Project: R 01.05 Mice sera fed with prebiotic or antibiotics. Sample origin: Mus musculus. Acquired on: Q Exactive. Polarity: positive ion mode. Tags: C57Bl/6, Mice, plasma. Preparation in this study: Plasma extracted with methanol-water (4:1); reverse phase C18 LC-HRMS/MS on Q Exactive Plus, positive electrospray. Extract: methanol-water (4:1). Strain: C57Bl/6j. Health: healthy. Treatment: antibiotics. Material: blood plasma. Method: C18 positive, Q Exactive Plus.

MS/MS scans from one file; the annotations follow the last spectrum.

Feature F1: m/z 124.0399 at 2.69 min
68.0504 = 4 [C4H6N+ (C2O2 lost)]; 69.1032 = 3; 96.0450 = 10 [C5H6NO+ (CO lost)]; 109.8628 = 2; 112.0398 = 30; 124.0398 = 100 [precursor]
Feature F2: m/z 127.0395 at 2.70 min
50.0764 = 2; 53.0396 = 11 [C4H5+ (C2H2O3 lost)]; 55.0188 = 22 [C3H3O+ (C3H4O2 lost)]; 55.0550 = 3 [C4H7+ (C2O3 lost)]; 57.0345 = 4 [C3H5O+ (C3H2O2 lost)]; 67.9356 = 2; 71.0500 = 18 [C4H7O+ (C2O2 lost)]; 81.0342 = 12 [C5H5O+ (CH2O2 lost)]; 81.0710 = 3; 85.0291 = 3 [C4H5O2+ (C2H2O lost)]; 99.0448 = 8 [C5H7O2+ (CO lost)]; 109.0290 = 10 [C6H5O2+ (H2O lost)]; 109.0400 = 2; 127.0395 = 100 [precursor]
Feature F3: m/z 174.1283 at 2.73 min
58.0661 = 8 [C3H8N+]; 59.0738 = 5; 60.0817 = 37 [C3H10N+]; 69.0709 = 4 [C5H9+]; 106.0665 = 3 [C7H8N+ (C5H8 lost)]; 118.0655 = 9 [C8H8N+ (C4H8 lost)]; 132.0813 = 24 [C9H10N+ (C3H6 lost)]; 133.0082 = 10; 144.0814 = 6 [C10H10N+ (C2H6 lost)]; 145.0894 = 4; 151.0186 = 7; 151.9389 = 5; 159.1045 = 5 [C11H13N+•]; 174.1282 = 100 [precursor]
Feature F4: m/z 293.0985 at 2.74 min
56.0504 = 12 [C3H6N+]; 60.0454 = 9 [C2H6NO+]; 74.0609 = 18 [C3H8NO+]; 86.0608 = 25 [C4H8NO+]; 88.0401 = 13 [C3H6NO2+]; 102.0558 = 8 [C4H8NO2+]; 114.0556 = 18 [C5H8NO2+]; 132.0660 = 89 [C5H10NO3+]; 160.0608 = 100 [C6H10NO4+ from *CCN(CC(=O)O)CC(=O)O]; 293.0987 = 35 [precursor]
Feature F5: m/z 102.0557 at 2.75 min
56.0505 = 16 [C3H6N+ (CH2O2 lost)]; 56.9658 = 34; 57.0345 = 18 [C3H5O+ (CH3NO lost)]; 60.0454 = 10 [C2H6NO+ (C2H2O lost)]; 74.0609 = 8 [C3H8NO+ (CO lost)]; 84.0452 = 9 [C4H6NO+ (H2O lost)]; 85.0292 = 100 [C4H5O2+ (NH3 lost)]; 97.0081 = 6; 102.0556 = 18 [precursor]

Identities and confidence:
F1 (124.0399): The ion is C6H6NO2+.
Possible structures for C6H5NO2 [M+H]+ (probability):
- 5-hydroxypyridine-2-carbaldehyde, O=Cc1ccc(O)cn1 (0.07)
- 3-hydroxypyridine-2-carbaldehyde, O=Cc1ncccc1O (0.04)
- 4-oxo-1H-pyridine-2-carbaldehyde, O=Cc1cc(=O)cc[nH]1 (0.04)
- [1,3]dioxolo[4,5-b]pyridine, c1cnc2c(c1)OCO2 (0.04)
- something else (0.81)
F2 (127.0395): The ion is C6H7O3+.
F3 (174.1283): Likely formula C12H15N ([M+H]+, ion C12H16N+).
Possible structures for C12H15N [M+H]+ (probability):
- 2,2,4-Trimethyl-1,2-dihydroquinoline, CC1=CC(C)(C)Nc2ccccc21 (0.37)
- something else (0.63)
F4 (293.0985): [M+H]+, C10H16N2O8, O=C(O)CN(CCN(CC(=O)O)CC(=O)O)CC(=O)O, EDTA [level 2]
F5 (102.0557): The ion is C4H8NO2+. May be an in-source fragment.
